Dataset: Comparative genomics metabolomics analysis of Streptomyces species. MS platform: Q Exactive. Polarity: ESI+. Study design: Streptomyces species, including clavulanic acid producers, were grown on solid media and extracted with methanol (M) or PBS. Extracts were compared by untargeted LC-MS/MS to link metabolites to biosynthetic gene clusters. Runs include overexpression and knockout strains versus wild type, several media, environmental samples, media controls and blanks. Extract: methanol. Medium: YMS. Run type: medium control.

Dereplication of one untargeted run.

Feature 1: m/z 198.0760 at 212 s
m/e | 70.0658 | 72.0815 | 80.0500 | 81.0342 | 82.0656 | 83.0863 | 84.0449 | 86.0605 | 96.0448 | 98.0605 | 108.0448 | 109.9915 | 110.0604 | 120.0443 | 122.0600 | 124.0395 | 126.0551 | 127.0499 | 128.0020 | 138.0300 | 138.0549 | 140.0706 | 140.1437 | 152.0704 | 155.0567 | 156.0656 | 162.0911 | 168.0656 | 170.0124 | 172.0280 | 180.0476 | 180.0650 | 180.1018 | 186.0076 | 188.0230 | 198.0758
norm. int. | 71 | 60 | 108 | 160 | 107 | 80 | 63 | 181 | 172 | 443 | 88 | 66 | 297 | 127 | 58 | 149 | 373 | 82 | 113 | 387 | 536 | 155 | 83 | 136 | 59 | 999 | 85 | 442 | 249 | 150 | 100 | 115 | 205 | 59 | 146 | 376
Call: The ion is C9H12NO4+. (p = 1.00).
Annotated peaks: 198.0758 C9H12NO4+ (precursor) | 180.0650 C9H10NO3+ (loss of H2O) | 168.0656 C8H10NO3+ (loss of CH2O) | 156.0656 C7H10NO3+ (loss of C2H2O) | 152.0704 C8H10NO2+ (loss of CH2O2) | 140.0706 C7H10NO2+ (loss of C2H2O2) | 138.0549 C7H8NO2+ (loss of C2H4O2) | 126.0551 C6H8NO2+ (loss of C3H4O2) | 124.0395 C6H6NO2+ (loss of C3H6O2) | 122.0600 C7H8NO+ (loss of C2H4O3) | 120.0443 C7H6NO+ (loss of C2H6O3) | 110.0604 C6H8NO+ (loss of C3H4O3) | 108.0448 C6H6NO+ (loss of C3H6O3) | 98.0605 C5H8NO+ (loss of C4H4O3) | 96.0448 C5H6NO+ (loss of C4H6O3) | 86.0605 C4H8NO+ (loss of C5H4O3) | 84.0449 C4H6NO+ (loss of C5H6O3) | 83.0863 C6H11+ (loss of C3HNO4) | 82.0656 C5H8N+ (loss of C4H4O4) | 81.0342 C5H5O+ (loss of C4H7NO3) | 80.0500 C5H6N+ (loss of C4H6O4) | 70.0658 C4H8N+ (loss of C5H4O4)

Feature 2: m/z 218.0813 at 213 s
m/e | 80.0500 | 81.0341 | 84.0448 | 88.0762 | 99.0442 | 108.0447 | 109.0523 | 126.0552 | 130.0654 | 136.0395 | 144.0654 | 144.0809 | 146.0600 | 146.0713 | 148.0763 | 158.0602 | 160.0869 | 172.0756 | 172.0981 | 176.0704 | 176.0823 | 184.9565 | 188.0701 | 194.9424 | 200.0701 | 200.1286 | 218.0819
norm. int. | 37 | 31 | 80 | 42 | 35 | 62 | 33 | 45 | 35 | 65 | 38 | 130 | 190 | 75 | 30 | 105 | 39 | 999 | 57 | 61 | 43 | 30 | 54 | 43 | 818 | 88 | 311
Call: Ion C12H12NO3+, likely [M+H]+ of C12H11NO3; structure open. (p = 0.83).
Annotated peaks: 218.0819 C12H12NO3+ (precursor) | 200.0701 C12H10NO2+ (loss of H2O) | 188.0701 C11H10NO2+ (loss of CH2O) | 176.0704 C10H10NO2+ (loss of C2H2O) | 172.0756 C11H10NO+ (loss of CH2O2) | 158.0602 C10H8NO+ (loss of C2H4O2) | 146.0600 C9H8NO+ (loss of C3H4O2) | 144.0809 C10H10N+ (loss of C2H2O3) | 136.0395 C7H6NO2+ (loss of C5H6O) | 126.0552 C6H8NO2+ (loss of C6H4O) | 108.0447 C6H6NO+ (loss of C6H6O2) | 84.0448 C4H6NO+ (loss of C8H6O2)

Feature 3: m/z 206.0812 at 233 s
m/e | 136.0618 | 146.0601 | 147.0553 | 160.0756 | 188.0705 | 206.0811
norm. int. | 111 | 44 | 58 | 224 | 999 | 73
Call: Ion C11H12NO3+, likely [M+H]+ of C11H11NO3; structure open. (p = 0.90).
Annotated peaks: 206.0811 C11H12NO3+ (precursor) | 188.0705 C11H10NO2+ (loss of H2O) | 160.0756 C10H10NO+ (loss of CH2O2) | 146.0601 C9H8NO+ (loss of C2H4O2)

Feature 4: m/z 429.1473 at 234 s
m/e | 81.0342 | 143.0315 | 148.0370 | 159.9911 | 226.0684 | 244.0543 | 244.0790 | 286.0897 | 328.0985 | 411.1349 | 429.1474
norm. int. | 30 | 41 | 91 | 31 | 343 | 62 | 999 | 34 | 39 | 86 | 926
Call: Ion C16H26N2NaO10+, likely [M+Na]+ of C16H26N2O10; structure open. (p = 0.93).
Possible structures for C16H26N2O10 [M+Na]+ (probability): CC(=O)NC1C(OC2C(CO)OC3OC(C)=NC3C2O)OC(CO)C(O)C1O (0.25) | CC(=O)NC1C(OC2C3COC(O3)C(NC(C)=O)C2O)OC(CO)C(O)C1O (0.04) | none of these (0.71)
Annotated peaks: 429.1474 C16H26N2NaO10+ (precursor) | 244.0790 C8H15NNaO6+ (loss of C8H11NO4) | 226.0684 C8H13NNaO5+ | 148.0370 C6H7NNaO2+ | 143.0315 C4H8NaO4+

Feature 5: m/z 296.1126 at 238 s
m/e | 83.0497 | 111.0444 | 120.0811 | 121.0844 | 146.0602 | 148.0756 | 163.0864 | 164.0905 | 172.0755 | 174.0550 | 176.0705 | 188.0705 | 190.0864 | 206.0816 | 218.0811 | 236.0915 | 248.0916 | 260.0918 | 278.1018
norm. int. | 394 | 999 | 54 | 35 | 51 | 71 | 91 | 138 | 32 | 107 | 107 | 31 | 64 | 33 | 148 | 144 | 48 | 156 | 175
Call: Tentative composition C14H18NO6+. (p = 0.77).
Annotated peaks: 278.1018 C14H16NO5+ (loss of H2O) | 260.0918 C14H14NO4+ (loss of 2 H2O) | 248.0916 C13H14NO4+ (loss of CH4O2) | 236.0915 C12H14NO4+ (loss of C2H4O2) | 218.0811 C12H12NO3+ (loss of C2H6O3) | 190.0864 C11H12NO2+ (loss of C3H6O4) | 176.0705 C10H10NO2+ (loss of C4H8O4) | 174.0550 C10H8NO2+ (loss of C4H10O4) | 148.0756 C9H10NO+ (loss of C5H8O5) | 146.0602 C9H8NO+ (loss of C5H10O5) | 120.0811 C8H10N+ (loss of C6H8O6) | 111.0444 C6H7O2+ (loss of C8H11NO4) | 83.0497 C5H7O+

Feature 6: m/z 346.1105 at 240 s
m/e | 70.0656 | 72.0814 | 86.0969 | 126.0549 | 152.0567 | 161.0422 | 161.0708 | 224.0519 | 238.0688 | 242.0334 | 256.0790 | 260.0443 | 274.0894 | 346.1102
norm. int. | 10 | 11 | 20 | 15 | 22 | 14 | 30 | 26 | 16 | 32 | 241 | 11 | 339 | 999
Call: Ion C12H21NNaO9+, likely [M+Na]+ of C12H21NO9; structure open. (p = 0.97).
Annotated peaks: 346.1102 C12H21NNaO9+ (precursor) | 274.0894 C9H17NNaO7+ (loss of C3H4O2) | 256.0790 C9H15NNaO6+ (loss of C3H6O3) | 238.0688 C9H13NNaO5+ (loss of C3H8O4) | 161.0422 C4H10NaO5+ (loss of C8H11NO4) | 126.0549 C6H8NO2+ | 86.0969 C5H12N+

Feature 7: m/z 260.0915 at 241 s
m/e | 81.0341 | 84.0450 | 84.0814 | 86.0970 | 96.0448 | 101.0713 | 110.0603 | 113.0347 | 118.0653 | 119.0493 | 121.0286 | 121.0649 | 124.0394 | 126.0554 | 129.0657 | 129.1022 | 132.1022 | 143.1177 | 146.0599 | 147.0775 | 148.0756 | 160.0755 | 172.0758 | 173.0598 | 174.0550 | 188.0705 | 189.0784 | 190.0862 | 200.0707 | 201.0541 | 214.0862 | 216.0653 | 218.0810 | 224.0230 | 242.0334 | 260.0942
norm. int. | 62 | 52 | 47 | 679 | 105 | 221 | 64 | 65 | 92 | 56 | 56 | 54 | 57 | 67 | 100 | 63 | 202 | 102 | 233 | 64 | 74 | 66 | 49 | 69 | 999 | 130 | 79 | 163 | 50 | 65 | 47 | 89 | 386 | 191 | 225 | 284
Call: The ion is C14H14NO4+. (p = 0.93).
Annotated peaks: 260.0942 C14H14NO4+ (precursor) | 218.0810 C12H12NO3+ (loss of C2H2O) | 216.0653 C12H10NO3+ (loss of C2H4O) | 214.0862 C13H12NO2+ (loss of CH2O2) | 201.0541 C12H9O3+ (loss of C2H5NO) | 200.0707 C12H10NO2+ (loss of C2H4O2) | 190.0862 C11H12NO2+ (loss of C3H2O2) | 188.0705 C11H10NO2+ (loss of C3H4O2) | 174.0550 C10H8NO2+ (loss of C4H6O2) | 173.0598 C11H9O2+ (loss of C3H5NO2) | 172.0758 C11H10NO+ (loss of C3H4O3) | 160.0755 C10H10NO+ (loss of C4H4O3) | 148.0756 C9H10NO+ (loss of C5H4O3) | 146.0599 C9H8NO+ (loss of C5H6O3) | 126.0554 C6H8NO2+ (loss of C8H6O2) | 124.0394 C6H6NO2+ (loss of C8H8O2) | 121.0649 C8H9O+ (loss of C6H5NO3) | 121.0286 C7H5O2+ (loss of C7H9NO2) | 119.0493 C8H7O+ (loss of C6H7NO3) | 118.0653 C8H8N+ (loss of C6H6O4) | 110.0603 C6H8NO+ (loss of C8H6O3) | 96.0448 C5H6NO+ (loss of C9H8O3) | 84.0450 C4H6NO+ (loss of C10H8O3) | 81.0341 C5H5O+ (loss of C9H9NO3)

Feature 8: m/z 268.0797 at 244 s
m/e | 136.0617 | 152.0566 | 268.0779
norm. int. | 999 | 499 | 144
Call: No annotation.
